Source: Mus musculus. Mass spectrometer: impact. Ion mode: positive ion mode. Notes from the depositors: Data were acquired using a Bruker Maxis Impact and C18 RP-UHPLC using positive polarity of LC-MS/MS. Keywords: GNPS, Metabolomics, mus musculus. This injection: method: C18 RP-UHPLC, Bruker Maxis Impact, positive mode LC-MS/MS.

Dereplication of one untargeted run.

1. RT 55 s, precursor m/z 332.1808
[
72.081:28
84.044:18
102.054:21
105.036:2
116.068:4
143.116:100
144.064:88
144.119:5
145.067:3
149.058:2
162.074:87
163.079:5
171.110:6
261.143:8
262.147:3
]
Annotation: Likely formula C14H25N3O6 ([M+H]+, ion C14H26N3O6+).
Assigned peaks: m/z 72.081 C4H10N+ | m/z 84.044 C4H6NO+ | m/z 102.054 C4H8NO2+ | m/z 116.068 C5H10NO2+ | m/z 143.116 C7H15N2O+ | m/z 144.064 C6H10NO3+ | m/z 162.074 C6H12NO4+ | m/z 171.110 C8H15N2O2+ | m/z 261.143 C11H21N2O5+ (loss of C3H5NO)

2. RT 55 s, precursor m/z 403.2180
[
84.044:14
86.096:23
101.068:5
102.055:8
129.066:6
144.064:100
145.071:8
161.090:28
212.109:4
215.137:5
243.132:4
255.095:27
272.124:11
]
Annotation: Likely formula C17H30N4O7 ([M+H]+, ion C17H31N4O7+).
Assigned peaks: m/z 84.044 C4H6NO+ | m/z 86.096 C5H12N+ | m/z 102.055 C4H8NO2+ | m/z 144.064 C6H10NO3+ | m/z 145.071 C4H9N4O2+ | m/z 161.090 C6H13N2O3+ | m/z 215.137 C10H19N2O3+ | m/z 255.095 C11H15N2O5+ | m/z 272.124 C16H18NO3+

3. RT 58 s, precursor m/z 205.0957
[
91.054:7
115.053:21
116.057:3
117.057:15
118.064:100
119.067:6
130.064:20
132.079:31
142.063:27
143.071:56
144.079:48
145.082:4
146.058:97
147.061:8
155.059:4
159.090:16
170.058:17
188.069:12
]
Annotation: Tryptophan, C11H12N2O2, [M+H]+, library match (level 2). SMILES NC(Cc1c[nH]c2ccccc12)C(=O)O. Compound class: Organoheterocyclic compounds / Indoles and derivatives.
Assigned peaks: m/z 91.054 C7H7+ | m/z 115.053 C9H7+ (loss of C2H6N2O2) | m/z 118.064 C8H8N+ (*c1c[nH]c2ccccc12) | m/z 130.064 C9H8N+ indolylmethyl (quinolinium) | m/z 132.079 C9H10N+ (*Cc1c[nH]c2ccccc12) | m/z 142.063 C10H8N+ (loss of CH5NO2) | m/z 144.079 C10H10N+ (loss of CH3NO2) | m/z 146.058 C9H8NO+ (loss of C2H5NO) | m/z 159.090 C10H11N2+ tryptophan immonium | m/z 170.058 C11H8NO+ (loss of H2O + NH3) | m/z 188.069 C11H10NO2+ (loss of NH3)
